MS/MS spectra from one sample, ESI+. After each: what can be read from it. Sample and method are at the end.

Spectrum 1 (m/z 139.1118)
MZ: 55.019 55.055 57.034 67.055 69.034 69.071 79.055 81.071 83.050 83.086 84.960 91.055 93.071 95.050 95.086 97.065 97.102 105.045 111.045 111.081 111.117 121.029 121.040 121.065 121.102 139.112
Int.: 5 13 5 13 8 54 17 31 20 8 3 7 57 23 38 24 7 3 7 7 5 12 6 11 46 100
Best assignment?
Ion formula C9H15O+; adduct and structure open. RT 715 s.
Annotated peaks: 55.019 C3H3O+ loss of C6H12; 55.055 C4H7+ loss of C5H8O; 57.034 C3H5O+ loss of C6H10; 67.055 C5H7+ loss of C4H8O; 69.034 C4H5O+ loss of C5H10; 69.071 C5H9+ loss of C4H6O; 79.055 C6H7+ loss of C3H8O; 81.071 C6H9+ loss of C3H6O; 83.050 C5H7O+ loss of C4H8; 83.086 C6H11+ loss of C3H4O; 91.055 C7H7+ loss of C2H8O; 93.071 C7H9+ loss of C2H6O; 95.050 C6H7O+ loss of C3H8; 95.086 C7H11+ loss of C2H4O; 97.065 C6H9O+ loss of C3H6; 97.102 C7H13+ loss of C2H2O; 111.081 C7H11O+ loss of C2H4; 111.117 C8H15+ loss of CO; 121.102 C9H13+ loss of H2O; 139.112 precursor

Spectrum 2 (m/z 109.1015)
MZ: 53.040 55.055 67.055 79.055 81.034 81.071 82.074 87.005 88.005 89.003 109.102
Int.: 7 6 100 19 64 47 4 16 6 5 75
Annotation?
Ion formula C8H13+; adduct and structure open. RT 718 s.
Annotated peaks: 53.040 C4H5+ loss of C4H8; 55.055 C4H7+ loss of C4H6; 67.055 C5H7+ loss of C3H6; 79.055 C6H7+ loss of C2H6; 81.071 C6H9+ loss of C2H4; 109.102 precursor

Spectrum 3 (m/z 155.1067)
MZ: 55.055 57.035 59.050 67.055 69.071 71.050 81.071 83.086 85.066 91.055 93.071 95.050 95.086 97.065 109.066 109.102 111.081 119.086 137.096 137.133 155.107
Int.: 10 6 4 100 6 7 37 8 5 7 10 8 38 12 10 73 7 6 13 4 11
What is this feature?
Ion formula C9H15O2+; adduct and structure open. RT 716 s.
Annotated peaks: 55.055 C4H7+ loss of C5H8O2; 57.035 C3H5O+ loss of C6H10O; 59.050 C3H7O+ loss of C6H8O; 67.055 C5H7+ loss of C4H8O2; 69.071 C5H9+ loss of C4H6O2; 71.050 C4H7O+ loss of C5H8O; 81.071 C6H9+ loss of C3H6O2; 83.086 C6H11+ loss of C3H4O2; 85.066 C5H9O+ loss of C4H6O; 91.055 C7H7+ loss of C2H8O2; 93.071 C7H9+ loss of C2H6O2; 95.050 C6H7O+ loss of C3H8O; 95.086 C7H11+ loss of C2H4O2; 97.065 C6H9O+ loss of C3H6O; 109.066 C7H9O+ loss of C2H6O; 109.102 C8H13+ loss of CH2O2; 111.081 C7H11O+ loss of C2H4O; 119.086 C9H11+ loss of 2 H2O; 137.096 C9H13O+ loss of H2O; 155.107 precursor

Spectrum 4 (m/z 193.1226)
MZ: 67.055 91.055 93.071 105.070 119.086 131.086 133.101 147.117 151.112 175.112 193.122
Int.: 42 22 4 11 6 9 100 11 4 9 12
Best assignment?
Ion formula C12H17O2+; adduct and structure open. May be an in-source fragment. RT 714 s.
Annotated peaks: 67.055 C5H7+ loss of C7H10O2; 91.055 C7H7+ loss of C5H10O2; 93.071 C7H9+ loss of C5H8O2; 105.070 C8H9+ loss of C4H8O2; 119.086 C9H11+ loss of C3H6O2; 131.086 C10H11+ loss of C2H6O2; 133.101 C10H13+ loss of C2H4O2; 147.117 C11H15+ loss of CH2O2; 151.112 C10H15O+ loss of C2H2O; 175.112 C12H15O+ loss of H2O; 193.122 precursor

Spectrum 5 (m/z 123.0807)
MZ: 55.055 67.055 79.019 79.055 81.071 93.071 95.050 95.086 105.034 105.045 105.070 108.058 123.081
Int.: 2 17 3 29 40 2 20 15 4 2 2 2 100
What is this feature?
Ion formula C8H11O+; adduct and structure open. RT 714 s.
Annotated peaks: 55.055 C4H7+ loss of C4H4O; 67.055 C5H7+ loss of C3H4O; 79.019 C5H3O+ loss of C3H8; 79.055 C6H7+ loss of C2H4O; 81.071 C6H9+ loss of C2H2O; 93.071 C7H9+ loss of CH2O; 95.050 C6H7O+ loss of C2H4; 95.086 C7H11+ loss of CO; 105.070 C8H9+ loss of H2O; 123.081 precursor

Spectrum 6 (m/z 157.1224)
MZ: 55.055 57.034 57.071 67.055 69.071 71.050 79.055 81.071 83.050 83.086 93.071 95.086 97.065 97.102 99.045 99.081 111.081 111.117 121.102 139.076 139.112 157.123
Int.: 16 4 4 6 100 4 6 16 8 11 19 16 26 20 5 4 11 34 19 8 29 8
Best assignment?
Ion formula C9H17O2+; adduct and structure open. Likely class: Lactones. RT 716 s.
Annotated peaks: 55.055 C4H7+ loss of C5H10O2; 57.034 C3H5O+ loss of C6H12O; 57.071 C4H9+ loss of C5H8O2; 67.055 C5H7+ loss of C4H10O2; 69.071 C5H9+ loss of C4H8O2; 71.050 C4H7O+ loss of C5H10O; 79.055 C6H7+ loss of C3H10O2; 81.071 C6H9+ loss of C3H8O2; 83.050 C5H7O+ loss of C4H10O; 83.086 C6H11+ loss of C3H6O2; 93.071 C7H9+ loss of C2H8O2; 95.086 C7H11+ loss of C2H6O2; 97.065 C6H9O+ loss of C3H8O; 97.102 C7H13+ loss of C2H4O2; 99.045 C5H7O2+ loss of C4H10; 99.081 C6H11O+ loss of C3H6O; 111.081 C7H11O+ loss of C2H6O; 111.117 C8H15+ loss of CH2O2; 121.102 C9H13+ loss of 2 H2O; 139.112 C9H15O+ loss of H2O; 157.123 precursor

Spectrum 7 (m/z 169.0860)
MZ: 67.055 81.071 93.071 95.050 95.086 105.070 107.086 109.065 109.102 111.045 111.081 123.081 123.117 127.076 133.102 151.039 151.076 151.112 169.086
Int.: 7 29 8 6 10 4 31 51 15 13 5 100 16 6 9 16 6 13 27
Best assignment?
Ion formula C9H13O3+; adduct and structure open. RT 714 s.
Annotated peaks: 67.055 C5H7+ loss of C4H6O3; 81.071 C6H9+ loss of C3H4O3; 93.071 C7H9+ loss of C2H4O3; 95.050 C6H7O+ loss of C3H6O2; 95.086 C7H11+ loss of C2H2O3; 105.070 C8H9+ loss of CH2O2 + H2O; 107.086 C8H11+ loss of CH2O3; 109.065 C7H9O+ loss of C2H4O2; 111.045 C6H7O2+ loss of C3H6O; 111.081 C7H11O+ loss of C2H2O2; 123.081 C8H11O+ loss of CH2O2; 127.076 C7H11O2+ loss of C2H2O; 151.076 C9H11O2+ loss of H2O; 169.086 precursor

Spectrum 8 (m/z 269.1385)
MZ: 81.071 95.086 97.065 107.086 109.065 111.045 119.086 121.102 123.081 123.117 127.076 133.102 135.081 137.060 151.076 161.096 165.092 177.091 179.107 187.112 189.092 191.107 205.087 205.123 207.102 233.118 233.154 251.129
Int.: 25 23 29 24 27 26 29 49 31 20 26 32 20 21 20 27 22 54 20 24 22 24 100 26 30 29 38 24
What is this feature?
Ion formula C14H21O5+; adduct and structure open. RT 713 s.
Annotated peaks: 81.071 C6H9+ loss of C8H12O5; 95.086 C7H11+ loss of C7H10O5; 97.065 C6H9O+ loss of C8H12O4; 107.086 C8H11+ loss of C6H10O5; 109.065 C7H9O+ loss of C7H12O4; 111.045 C6H7O2+ loss of C8H14O3; 119.086 C9H11+ loss of C5H10O5; 121.102 C9H13+ loss of C5H8O5; 123.081 C8H11O+ loss of C6H10O4; 123.117 C9H15+ loss of C5H6O5; 127.076 C7H11O2+ loss of C7H10O3; 133.102 C10H13+ loss of C4H8O5; 135.081 C9H11O+ loss of C5H10O4; 137.060 C8H9O2+ loss of C6H12O3; 151.076 C9H11O2+ loss of C5H10O3; 161.096 C11H13O+ loss of C3H8O4; 165.092 C10H13O2+ loss of C4H8O3; 177.091 C11H13O2+ loss of C3H8O3; 179.107 C11H15O2+ loss of C3H6O3; 187.112 C13H15O+ loss of CH6O4; 189.092 C12H13O2+ loss of C2H8O3; 191.107 C12H15O2+ loss of C2H6O3; 205.087 C12H13O3+ loss of C2H8O2; 205.123 C13H17O2+ loss of CH2O2 + H2O; 207.102 C12H15O3+ loss of C2H6O2; 233.118 C14H17O3+ loss of 2 H2O; 251.129 C14H19O4+ loss of H2O

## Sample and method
Source: Mus musculus
Mass spectrometer: Q-Exactive
Preparation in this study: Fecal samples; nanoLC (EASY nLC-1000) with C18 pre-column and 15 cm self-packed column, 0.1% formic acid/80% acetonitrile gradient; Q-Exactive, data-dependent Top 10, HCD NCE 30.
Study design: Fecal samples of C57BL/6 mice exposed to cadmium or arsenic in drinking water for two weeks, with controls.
Sample metadata: medium: drinking water; method: nanoLC Q-Exactive positive DDA; time: 2 weeks exposure; material: feces; strain: C57BL/6
Title: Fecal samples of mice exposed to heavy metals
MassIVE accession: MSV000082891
